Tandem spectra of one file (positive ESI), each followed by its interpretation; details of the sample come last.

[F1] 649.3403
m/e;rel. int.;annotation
173.128;0.160;C8H17N2O2+
187.142;1.000;
188.147;0.166;
203.070;0.175;
215.135;0.355;
270.139;0.162;C16H17FN3+
330.163;0.197;
399.189;0.565;C23H23N6O+
417.194;0.366;
512.268;0.190;
Annotation: C37H42FN8O2+ fits the precursor and fragments; [M+H]+ of C37H41FN8O2. Structure not assigned. RT 193 s.

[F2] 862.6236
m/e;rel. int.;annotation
252.264;0.090;
264.267;0.972;C18H34N+
265.272;0.178;
490.500;0.135;C33H64NO+
502.494;0.162;C34H64NO+
520.508;1.000;C34H66NO2+
521.511;0.337;
521.605;0.101;
844.617;0.140;C46H86NO12+ (H2O lost)
845.601;0.121;
Annotation: C46H87NO13, [M+H]+: Hex2Cer 18:1;O2/16:0 or an isomer (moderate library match). RT 625 s.

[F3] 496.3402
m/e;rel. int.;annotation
65.008;0.132;
104.105;0.140;
140.069;0.201;C7H10NO2+
142.026;0.142;C2H9NO4P+
184.074;0.211;
324.323;0.544;C21H42NO+
339.343;0.134;
355.321;1.000;C22H43O3+
356.325;0.276;
437.204;0.172;
Annotation: Tentative composition C24H51NO7P+. Class: Glycerophospholipids. RT 462 s.

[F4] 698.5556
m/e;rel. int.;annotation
81.066;0.196;
184.070;1.000;
252.266;0.201;C17H34N+
264.269;0.499;C18H34N+
307.076;0.223;
309.130;0.185;C16H21O6+
327.281;0.188;
328.144;0.201;
337.270;0.295;
682.466;0.204;
Annotation: Head-group and chain ions give hexosylceramide: HexCer 18:1;O2/16:1, C40H75NO8, [M+H]+. Double-bond positions are not determined. RT 640 s.

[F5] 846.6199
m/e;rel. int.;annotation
85.101;0.125;C6H13+
184.072;1.000;
277.223;0.114;
319.314;0.105;
557.440;0.111;C32H61O7+
661.608;0.552;C43H81O4+
662.622;0.184;C39H85NO4P+
663.617;0.137;
686.623;0.107;
703.514;0.107;
Annotation: Level 3: PS 40:1 | C46H88NO10P | [M+H]+. Sum composition; the individual chains are not resolved. RT 801 s.

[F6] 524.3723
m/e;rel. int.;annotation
85.097;0.133;
95.084;0.147;C7H11+
98.981;0.133;
104.105;0.159;
168.032;0.180;
174.140;0.155;
352.357;0.198;C23H46NO+
353.361;0.209;
383.351;1.000;C24H47O3+
384.350;0.421;
Annotation: lysophosphatidylethanolamine; LPE 21:0; C26H54NO7P; [M+H]+. RT 506 s.

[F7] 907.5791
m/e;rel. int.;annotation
282.279;0.078;C18H36NO+
313.274;0.499;
314.277;0.073;
315.278;0.063;
393.238;0.081;
436.283;0.177;
437.290;0.093;
454.293;1.000;
455.294;0.388;
456.305;0.065;
Annotation: Composition C42H89N2O14P2+; not identified further. Class: Glycerophospholipids. RT 401 s.

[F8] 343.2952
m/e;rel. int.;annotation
112.109;0.047;
115.005;0.051;
123.114;0.055;
123.131;0.046;
152.008;0.057;
165.163;0.070;C12H21+
183.171;0.108;
240.231;1.000;C15H30NO+
241.234;0.158;
269.104;0.048;
Annotation: Composition C19H39N2O3+; not identified further. RT 327 s.

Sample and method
Source given for the study: Homo sapiens
Mass spectrometer: maXis
Study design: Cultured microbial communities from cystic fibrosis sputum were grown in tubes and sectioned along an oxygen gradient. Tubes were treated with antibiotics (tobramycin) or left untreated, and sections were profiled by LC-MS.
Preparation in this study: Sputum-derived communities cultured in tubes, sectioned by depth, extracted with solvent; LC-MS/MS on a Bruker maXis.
Material: sputum culture section
Treatment: tobramycin
Data set: 3D WinCF Tubes
